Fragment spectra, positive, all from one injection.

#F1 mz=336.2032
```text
60.055|13
70.065|99 C4H8N+
71.049|4
88.075|5 C4H10NO+
97.076|3
98.060|5 C5H8NO+
112.087|26 C5H10N3+
115.086|4 C5H11N2O+
120.080|10 C8H10N+
138.055|3
140.081|8 C6H10N3O+ (C10H16N2O2 lost)
157.108|11 C6H13N4O+ (C10H13NO2 lost)
166.122|4 C10H16NO+ (C6H10N4O2 lost)
180.102|14 C10H14NO2+ (C6H12N4O lost)
208.133|7 C12H18NO2+ (C4H8N4O lost)
216.102|4
218.118|3
242.129|3
245.128|4
246.148|3
260.128|6
276.170|12 C15H22N3O2+ (CH4N2O lost)
277.154|14 C15H21N2O3+ (CH5N3 lost)
286.129|3
290.139|5
291.134|4
302.149|6
304.155|3
318.098|5
318.134|6
318.150|4
318.171|9
319.092|5
319.129|13
319.176|40 C16H23N4O3+ (NH3 lost)
336.202|100 precursor
```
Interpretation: Likely formula C16H25N5O3 ([M+H]+, ion C16H26N5O3+). Retention time: 140 s.

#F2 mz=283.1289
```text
60.044|16 C2H6NO+
70.065|7 C4H8N+
83.049|10 C5H7O+
89.059|10 C4H9O2+ (C9H10N2O3 lost)
93.070|7 C7H9+ (C6H10N2O5 lost)
95.049|8 C6H7O+ (C7H12N2O4 lost)
110.060|7 C6H8NO+ (C7H11NO4 lost)
111.044|8 C6H7O2+ (C7H12N2O3 lost)
119.049|8 C8H7O+ (C5H12N2O4 lost)
124.075|11 C7H10NO+ (C6H9NO4 lost)
135.080|7 C9H11O+ (C4H8N2O4 lost)
136.075|51 C8H10NO+ (C5H9NO4 lost)
137.059|18 C8H9O2+ (C5H10N2O3 lost)
152.070|10 C8H10NO2+ (C5H9NO3 lost)
163.075|8 C10H11O2+ (C3H8N2O3 lost)
167.082|7 C8H11N2O2+ (C5H8O3 lost)
177.091|8 C11H13O2+ (C2H6N2O3 lost)
178.086|12 C10H12NO2+ (C3H7NO3 lost)
179.070|30 C10H11O3+ (C3H8N2O2 lost)
192.102|8 C11H14NO2+ (C2H5NO3 lost)
195.077|11 C9H11N2O3+ (C4H8O2 lost)
196.097|55 C10H14NO3+ (C3H5NO2 lost)
205.086|7 C12H13O3+ (CH6N2O2 lost)
220.097|10 C12H14NO3+ (CH5NO2 lost)
223.071|13 C10H11N2O4+ (C3H8O lost)
223.108|31 C11H15N2O3+ (C2H4O2 lost)
237.124|10
238.107|10 C12H16NO4+ (CH3NO lost)
239.154|8
248.091|9 C13H14NO4+ (H2O + NH3 lost)
251.103|9 C12H15N2O4+ (CH4O lost)
251.150|8
265.118|33 C13H17N2O4+ (H2O lost)
265.155|14
266.102|22 C13H16NO5+ (NH3 lost)
283.129|100 precursor
```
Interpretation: Ion formula C13H19N2O5+; adduct and structure open. Retention time: 142 s.

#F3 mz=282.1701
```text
70.065|1 C4H8N+
107.085|1 C8H11+ (C7H13NO4 lost)
134.096|2 C9H12N+ (C6H12O4 lost)
148.075|1 C9H10NO+ (C6H14O3 lost)
152.070|1 C8H10NO2+ (C7H14O2 lost)
162.091|1 C10H12NO+ (C5H12O3 lost)
166.086|1 C9H12NO2+ (C6H12O2 lost)
176.070|2
176.107|1 C11H14NO+ (C4H10O3 lost)
182.154|19 C11H20NO+ (C4H4O3 lost)
190.086|2
190.122|2 C12H16NO+ (C3H8O3 lost)
192.102|1 C11H14NO2+ (C4H10O2 lost)
194.117|1 C11H16NO2+ (C4H8O2 lost)
197.044|2
204.138|1 C13H18NO+ (C2H6O3 lost)
208.097|3 C11H14NO3+ (C4H10O lost)
208.133|6 C12H18NO2+ (C3H6O2 lost)
218.081|1
218.117|1 C13H16NO2+ (C2H8O2 lost)
220.133|1 C13H18NO2+ (C2H6O2 lost)
222.076|1
222.112|2 C12H16NO3+ (C3H8O lost)
222.148|3 C13H20NO2+ (C2H4O2 lost)
232.097|1
236.092|3
236.128|2 C13H18NO3+ (C2H6O lost)
236.164|2 C14H22NO2+ (CH2O2 lost)
250.082|3
250.106|1
250.143|1 C14H20NO3+ (CH4O lost)
264.087|3
264.123|5
264.142|1
264.159|4 C15H22NO3+ (H2O lost)
282.170|100 precursor
```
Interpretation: Ion formula C15H24NO4+; adduct and structure open. Retention time: 145 s.

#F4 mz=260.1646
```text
70.065|1 C4H8N+ (C12H14O2 lost)
83.049|1 C5H7O+ (C11H15NO lost)
84.044|1 C4H6NO+ (C12H16O lost)
84.080|1 C5H10N+ (C11H12O2 lost)
86.096|1 C5H12N+ (C11H10O2 lost)
96.080|17 C6H10N+ (C10H12O2 lost)
97.065|1 C6H9O+ (C10H13NO lost)
98.060|1 C5H8NO+ (C11H14O lost)
105.070|1 C8H9+ (C8H13NO2 lost)
111.044|1 C6H7O2+ (C10H15N lost)
126.055|1 C6H8NO2+ (C10H14 lost)
133.101|1 C10H13+ (C6H9NO2 lost)
140.070|1 C7H10NO2+ (C9H12 lost)
145.075|2
149.096|6 C10H13O+ (C6H9NO lost)
150.127|1 C10H16N+ (C6H6O2 lost)
160.096|1
161.100|1
162.091|1 C10H12NO+ (C6H10O lost)
168.065|1
168.138|2 C10H18NO+ (C6H4O lost)
177.090|1 C11H13O2+ (C5H9N lost)
182.081|1
186.148|4
200.091|1
210.076|1
214.086|1
214.122|1 C14H16NO+ (C2H6O lost)
214.159|1 C15H20N+ (CH2O2 lost)
216.101|1 C13H14NO2+ (C3H8 lost)
228.170|1
232.132|1 C14H18NO2+ (C2H4 lost)
242.080|1
242.139|1
242.153|3 C16H20NO+ (H2O lost)
260.164|100 precursor
```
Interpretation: Ion formula C16H22NO2+; adduct and structure open. Retention time: 146 s.

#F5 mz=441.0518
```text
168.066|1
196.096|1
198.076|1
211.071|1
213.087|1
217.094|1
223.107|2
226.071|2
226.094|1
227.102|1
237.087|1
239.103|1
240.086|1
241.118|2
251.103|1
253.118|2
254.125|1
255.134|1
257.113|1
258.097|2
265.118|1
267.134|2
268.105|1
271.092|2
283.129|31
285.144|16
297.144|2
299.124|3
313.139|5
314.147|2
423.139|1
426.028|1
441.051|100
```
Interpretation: Not annotated. Retention time: 147 s.

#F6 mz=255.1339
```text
69.033|2
70.065|14 C4H8N+ (C8H11NO4 lost)
82.065|3
83.049|3
93.070|3
98.060|100 C5H8NO+ (C7H11NO3 lost)
99.044|3
109.064|3
110.060|3
111.044|2
124.075|2
125.059|2
128.070|2
130.086|15 C6H12NO2+ (C6H7NO2 lost)
142.086|4 C7H12NO2+ (C5H7NO2 lost)
152.070|2
181.097|2
195.112|20 C10H15N2O2+ (C2H4O2 lost)
209.095|3
209.129|2
223.107|2
237.123|6 C12H17N2O3+ (H2O lost)
255.133|77 precursor
```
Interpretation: Likely formula C12H18N2O4 ([M+H]+, ion C12H19N2O4+). Retention time: 149 s.
Possible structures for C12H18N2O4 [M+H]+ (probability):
COC(=O)C1CCCN1C(=O)C1CCCC(=O)N1 (0.27)
not listed (0.73)

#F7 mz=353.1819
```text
112.087|1
124.075|1
160.097|1
167.081|5 C8H11N2O2+ (C8H14N2O3 lost)
180.076|1
182.081|1
184.108|6 C8H14N3O2+ (C8H11NO3 lost)
194.092|1 C9H12N3O2+ (C7H13NO3 lost)
195.076|2 C9H11N2O3+ (C7H14N2O2 lost)
196.107|1
212.103|8 C9H14N3O3+ (C7H11NO2 lost)
222.087|2 C10H12N3O3+ (C6H13NO2 lost)
240.098|2 C10H14N3O4+ (C6H11NO lost)
245.139|1
256.154|1
275.150|1
278.150|1
279.097|1
289.118|1 C15H17N2O4+ (CH8N2O lost)
290.102|1
290.149|1 C15H20N3O3+ (CH5NO2 lost)
293.113|1
296.160|1 C14H22N3O4+ (C2H3NO lost)
307.129|1 C15H19N2O5+ (CH6N2 lost)
307.176|6 C15H23N4O3+ (CH2O2 lost)
308.112|1
308.160|3 C15H22N3O4+ (CH3NO lost)
317.113|1
318.096|1
321.108|1
325.187|26 C15H25N4O4+ (CO lost)
335.087|1
335.124|4
335.170|5 C16H23N4O4+ (H2O lost)
336.108|2
353.181|100 precursor
```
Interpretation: Ion formula C16H25N4O5+; adduct and structure open. Retention time: 151 s.

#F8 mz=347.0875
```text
84.044|2
110.060|2
125.059|2
126.055|2
213.090|3
227.106|2
229.085|2
241.086|2
242.081|10 C14H12NO3+ (C2H3NO4 lost)
243.076|5 C13H11N2O3+ (C3H4O4 lost)
285.087|57 C15H13N2O4+ (CH2O3 lost)
297.050|15 C15H9N2O5+ (CH6O2 lost)
301.118|4
303.097|17 C15H15N2O5+ (CO2 lost)
303.135|2
303.170|2
315.061|13 C15H11N2O6+ (CH4O lost)
315.099|3
315.133|3
319.129|3
329.076|100 C16H13N2O6+ (H2O lost)
329.113|7
329.150|6
347.087|88 precursor
```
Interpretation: Likely formula C16H14N2O7 ([M+H]+, ion C16H15N2O7+). Retention time: 156 s.
Possible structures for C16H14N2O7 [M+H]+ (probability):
COC(=O)c1c(C)nc(CO)c(C(=O)O)c1-c1ccccc1[N+](=O)[O-] (0.20)
not listed (0.80)

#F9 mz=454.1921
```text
70.065|12 C4H8N+
84.044|12 C4H6NO+
98.060|10 C5H8NO+
99.044|12 C5H7O2+
126.055|100 C6H8NO2+
127.039|23 C6H7O3+
130.086|8 C6H12NO2+
138.055|38 C7H8NO2+
144.065|17 C6H10NO3+
155.033|13 C7H7O4+
159.065|11 C7H11O4+
168.065|30 C8H10NO3+
186.076|48 C8H12NO4+
187.060|33 C8H11O5+
204.086|93 C8H14NO5+
236.112|21 C9H18NO6+
355.118|13
372.108|9
373.090|9
373.128|9
390.119|14
391.103|10
401.088|12
401.120|9
408.129|14
418.116|14
418.158|10
419.098|25
419.136|18
422.110|9
422.158|17
436.125|33
436.166|27
436.201|12
437.112|16
437.149|20
```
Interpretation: Likely formula C18H31NO12 ([M+H]+, ion C18H32NO12+). Retention time: 159 s.

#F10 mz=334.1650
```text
70.065|1 C4H8N+
74.071|1
83.049|1 C5H7O+
85.028|1 C4H5O2+
86.059|1 C4H8NO+
110.060|1 C6H8NO+
111.043|1 C6H7O2+
124.075|1 C7H10NO+
125.059|1 C7H9O2+
128.070|1 C6H10NO2+
136.075|1 C8H10NO+ (C10H14O4 lost)
138.091|1 C8H12NO+ (C10H12O4 lost)
150.091|1 C9H12NO+ (C9H12O4 lost)
162.091|1 C10H12NO+ (C8H12O4 lost)
186.112|1 C9H16NO3+ (C9H8O2 lost)
206.049|1
214.085|1 C13H12NO2+ (C5H12O3 lost)
228.065|1
228.101|2 C14H14NO2+ (C4H10O3 lost)
256.095|1
256.132|2 C16H18NO2+ (C2H6O3 lost)
260.127|1 C15H18NO3+ (C3H6O2 lost)
260.940|1
272.163|1 C17H22NO2+ (CH2O3 lost)
274.106|1 C15H16NO4+ (C3H8O lost)
274.143|1 C16H20NO3+ (C2H4O2 lost)
288.122|1 C16H18NO4+ (C2H6O lost)
288.158|1 C17H22NO3+ (CH2O2 lost)
289.118|1
298.143|1 C18H20NO3+ (2 H2O lost)
302.120|1
316.130|5 C18H20O5+•
316.153|7 C18H22NO4+ (H2O lost)
317.113|1
317.149|1
334.164|100 precursor
```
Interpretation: Likely formula C18H23NO5 ([M+H]+, ion C18H24NO5+). Retention time: 159 s.

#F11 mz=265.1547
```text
88.039|2
105.070|2
110.060|2
119.085|3
120.080|20 C8H10N+ (C6H11NO3 lost)
124.075|2
147.080|9 C10H11O+ (C4H10N2O2 lost)
161.096|4 C11H13O+ (C3H8N2O2 lost)
162.104|9 C11H14O+•
163.111|9 C11H15O+ (C3H6N2O2 lost)
164.094|2
176.107|2
177.091|2
177.102|5 C10H13N2O+ (C4H8O2 lost)
178.110|3
203.117|5 C12H15N2O+ (C2H6O2 lost)
204.102|2
204.125|2
205.085|3
205.097|6 C11H13N2O2+ (C3H8O lost)
205.133|2
219.101|2
219.112|5 C12H15N2O2+ (C2H6O lost)
219.149|45 C13H19N2O+ (CH2O2 lost)
220.096|3
221.128|4 C12H17N2O2+ (C2H4O lost)
229.097|4
230.081|4
233.092|9
233.128|4 C13H17N2O2+ (CH4O lost)
247.107|14
247.144|84 C14H19N2O2+ (H2O lost)
248.091|8
265.154|100 precursor
```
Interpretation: Ion formula C14H21N2O3+; adduct and structure open. Retention time: 160 s.

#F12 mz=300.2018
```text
58.065|6
69.033|4 C4H5O+
70.065|7
74.060|7
83.049|6 C5H7O+
86.096|4
89.059|100 C4H9O2+
90.063|50
98.060|43
109.065|4
111.044|3
125.059|4
126.055|6
133.086|35 C6H13O3+ (C6H17NO4 lost)
134.089|35
137.059|3
145.064|4
145.101|4
155.085|4
169.101|5
177.112|9
178.115|15
196.126|3
199.111|5
211.112|4
213.091|6
227.105|6
240.151|5
241.085|4
241.118|13
255.101|6
255.137|4
269.113|7
283.096|4
283.130|4
284.178|51
```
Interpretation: Ion formula C12H30NO7+; adduct and structure open. Likely class: Organooxygen compounds. Retention time: 162 s.

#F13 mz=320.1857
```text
81.033|1 C5H5O+
84.080|1 C5H10N+
96.044|1 C5H6NO+
110.059|1 C6H8NO+
126.054|3 C6H8NO2+ (C12H18O2 lost)
138.054|2 C7H8NO2+ (C11H18O2 lost)
148.111|2 C10H14N+ (C8H12O4 lost)
168.065|2 C8H10NO3+ (C10H16O lost)
175.085|1
178.085|1 C10H12NO2+ (C8H14O2 lost)
188.106|1 C12H14NO+ (C6H12O3 lost)
202.122|1 C13H16NO+ (C5H10O3 lost)
221.091|2
230.153|5 C15H20NO+ (C3H6O3 lost)
232.096|1 C13H14NO3+ (C5H12O lost)
232.132|1 C14H18NO2+ (C4H8O2 lost)
242.116|1 C15H16NO2+ (C3H10O2 lost)
246.111|1 C14H16NO3+ (C4H10O lost)
246.147|1 C15H20NO2+ (C3H6O2 lost)
256.095|1
258.147|2
260.090|1
260.127|1 C15H18NO3+ (C3H8O lost)
261.122|1
270.096|1
274.106|2
274.143|1 C16H20NO3+ (C2H6O lost)
276.158|2 C16H22NO3+ (C2H4O lost)
288.122|1
292.116|1
302.101|2
302.116|2
302.137|4
302.174|2 C18H24NO3+ (H2O lost)
303.133|2
320.184|100 precursor
```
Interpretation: Ion formula C18H26NO4+; adduct and structure open. Retention time: 164 s.

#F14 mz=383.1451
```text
70.065|4 C4H8N+
138.055|4 C7H8NO2+
138.091|3 C8H12NO+
149.059|3 C9H9O2+
187.075|3 C12H11O2+ (C5H12N2O6 lost)
203.070|3 C12H11O3+ (C5H12N2O5 lost)
245.079|3 C14H13O4+ (C3H10N2O4 lost)
245.092|3 C13H13N2O3+ (C4H10O5 lost)
247.107|4 C13H15N2O3+ (C4H8O5 lost)
248.092|3 C13H14NO4+ (C4H9NO4 lost)
261.123|4 C14H17N2O3+ (C3H6O5 lost)
273.087|4 C14H13N2O4+ (C3H10O4 lost)
275.103|4 C14H15N2O4+ (C3H8O4 lost)
289.117|3 C15H17N2O4+ (C2H6O4 lost)
291.097|6 C14H15N2O5+ (C3H8O3 lost)
293.148|4 C15H21N2O4+ (C2H2O4 lost)
305.113|6 C15H17N2O5+ (C2H6O3 lost)
307.128|4 C15H19N2O5+ (C2H4O3 lost)
309.109|3
319.092|6 C15H15N2O6+ (C2H8O2 lost)
319.129|3 C16H19N2O5+ (CH2O2 + H2O lost)
321.145|3 C16H21N2O5+ (CH2O3 lost)
323.123|6 C15H19N2O6+ (C2H4O2 lost)
333.108|10 C16H17N2O6+ (CH6O2 lost)
337.139|7 C16H21N2O6+ (CH2O2 lost)
338.123|3 C16H20NO7+ (CH3NO lost)
339.154|3 C16H23N2O6+ (CO2 lost)
347.075|3
347.124|5 C17H19N2O6+ (2 H2O lost)
348.108|4
351.118|51 C16H19N2O7+ (CH4O lost)
351.154|3
365.134|29 C17H21N2O7+ (H2O lost)
365.170|7
366.118|5 C17H20NO8+ (NH3 lost)
383.145|100 precursor
```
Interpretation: Likely formula C17H22N2O8 ([M+H]+, ion C17H23N2O8+). Retention time: 167 s.

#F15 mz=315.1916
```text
83.049|3 C5H7O+
87.044|4 C4H7O2+
89.059|8 C4H9O2+
90.063|4
93.070|4 C7H9+
97.064|3 C6H9O+
103.039|10 C4H7O3+
104.042|5
109.064|3 C7H9O+
111.044|4 C6H7O2+
127.021|3
128.040|4
128.070|3 C6H10NO2+ (C9H17NO3 lost)
128.107|5 C7H14NO+ (C8H13NO4 lost)
133.064|4 C9H9O+ (C6H18N2O4 lost)
135.080|3 C9H11O+ (C6H16N2O4 lost)
138.055|3 C7H8NO2+ (C8H19NO3 lost)
151.075|3 C9H11O2+ (C6H16N2O3 lost)
161.059|3 C10H9O2+ (C5H18N2O3 lost)
176.107|3
194.117|8 C11H16NO2+ (C4H11NO3 lost)
204.101|3 C12H14NO2+ (C3H13NO3 lost)
222.112|5 C12H16NO3+ (C3H11NO2 lost)
226.143|5 C12H20NO3+ (C3H7NO2 lost)
227.106|3
236.128|4 C13H18NO3+ (C2H9NO2 lost)
241.085|3
254.138|20 C13H20NO4+ (C2H7NO lost)
255.100|3
269.117|5
283.165|7 C14H23N2O4+ (CH4O lost)
297.112|3
297.181|8 C15H25N2O4+ (H2O lost)
298.129|3
298.158|5
315.191|100 precursor
```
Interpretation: Formula C15H26N2O5 ([M+H]+), rings plus double bonds: 4. No structure assigned. Retention time: 167 s.

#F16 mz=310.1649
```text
80.049|2 C5H6N+
88.039|16 C3H6NO2+
105.070|2 C8H9+
107.085|1 C8H11+
111.080|2 C7H11O+ (C9H13NO4 lost)
127.039|2 C6H7O3+ (C10H17NO2 lost)
132.081|5 C9H10N+ (C7H14O5 lost)
140.070|1 C7H10NO2+ (C9H14O3 lost)
149.096|3 C10H13O+ (C6H11NO4 lost)
160.075|6 C10H10NO+ (C6H14O4 lost)
165.091|4 C10H13O2+ (C6H11NO3 lost)
172.112|2 C12H14N+ (C4H10O5 lost)
176.107|2 C11H14NO+ (C5H10O4 lost)
190.122|4 C12H16NO+ (C4H8O4 lost)
191.106|2 C12H15O2+ (C4H9NO3 lost)
192.101|9 C11H14NO2+ (C5H10O3 lost)
200.107|2 C13H14NO+ (C3H10O4 lost)
208.133|4 C12H18NO2+ (C4H6O3 lost)
218.117|3 C13H16NO2+ (C3H8O3 lost)
220.096|1 C12H14NO3+ (C4H10O2 lost)
232.096|2 C13H14NO3+ (C3H10O2 lost)
232.133|3 C14H18NO2+ (C2H6O3 lost)
236.128|2 C13H18NO3+ (C3H6O2 lost)
246.112|2 C14H16NO3+ (C2H8O2 lost)
248.128|2 C14H18NO3+ (C2H6O2 lost)
248.164|2 C15H22NO2+ (CH2O3 lost)
250.107|2 C13H16NO4+ (C3H8O lost)
250.143|14 C14H20NO3+ (C2H4O2 lost)
252.123|4 C13H18NO4+ (C3H6O lost)
264.123|2 C14H18NO4+ (C2H6O lost)
268.154|4 C14H22NO4+ (C2H2O lost)
274.107|2
278.102|2
292.118|6
292.154|2 C16H22NO4+ (H2O lost)
310.165|100 precursor
```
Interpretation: Ion formula C16H24NO5+; adduct and structure open. Retention time: 173 s.

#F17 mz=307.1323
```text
61.010|10 C2H5S+
84.044|55 C4H6NO+
87.026|6 C4H7S+
104.053|88 C4H10NS+
116.070|14 C5H10NO2+ (C7H13NO3S lost)
122.060|2
144.065|20 C6H10NO3+ (C6H13NO2S lost)
147.047|68 C6H11O2S+ (C6H12N2O3 lost)
164.074|100 C6H14NO2S+ (C6H9NO3 lost)
182.081|7 C9H12NO3+ (C3H11NO2S lost)
230.084|9 C10H16NO3S+ (C2H7NO2 lost)
247.108|4
261.124|4
275.103|6
275.139|3
289.118|9
289.155|4
290.105|14 C12H20NO5S+ (NH3 lost)
307.129|41 precursor
```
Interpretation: Ion formula C12H23N2O5S+; adduct and structure open. Retention time: 174 s.

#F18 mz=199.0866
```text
55.018|2 C3H3O+ (C9H8N2 lost)
55.054|3 C4H7+ (C8H4N2O lost)
57.070|2
79.054|3 C6H7+ (C6H4N2O lost)
83.049|2
86.096|2
91.054|2
93.070|3
95.049|3 C6H7O+ (C6H4N2 lost)
107.085|3
111.044|3
111.080|2
115.054|3 C9H7+ (C3H4N2O lost)
121.064|2 C8H9O+ (C4H2N2 lost)
125.059|2
125.079|3
128.062|6 C10H8+•
129.070|2
135.080|3
139.039|2
139.075|2
141.069|2
142.065|7 C10H8N+ (C2H3NO lost)
143.085|6 C11H11+ (CN2O lost)
153.054|2
153.091|2
156.093|2
157.101|2
167.089|2
170.060|47 C11H8NO+ (CH3N lost)
171.080|6
171.116|3
181.076|8 C12H9N2+ (H2O lost)
181.085|3
182.060|2
199.086|100 precursor
```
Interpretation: Likely formula C12H10N2O ([M+H]+, ion C12H11N2O+). Retention time: 175 s.

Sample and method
MS platform: Orbitrap Fusion Lumos
Sample metadata: method: positive mode, MS2, Orbitrap Fusion Lumos; material: algal extract mixed with marine dissolved organic matter
Study: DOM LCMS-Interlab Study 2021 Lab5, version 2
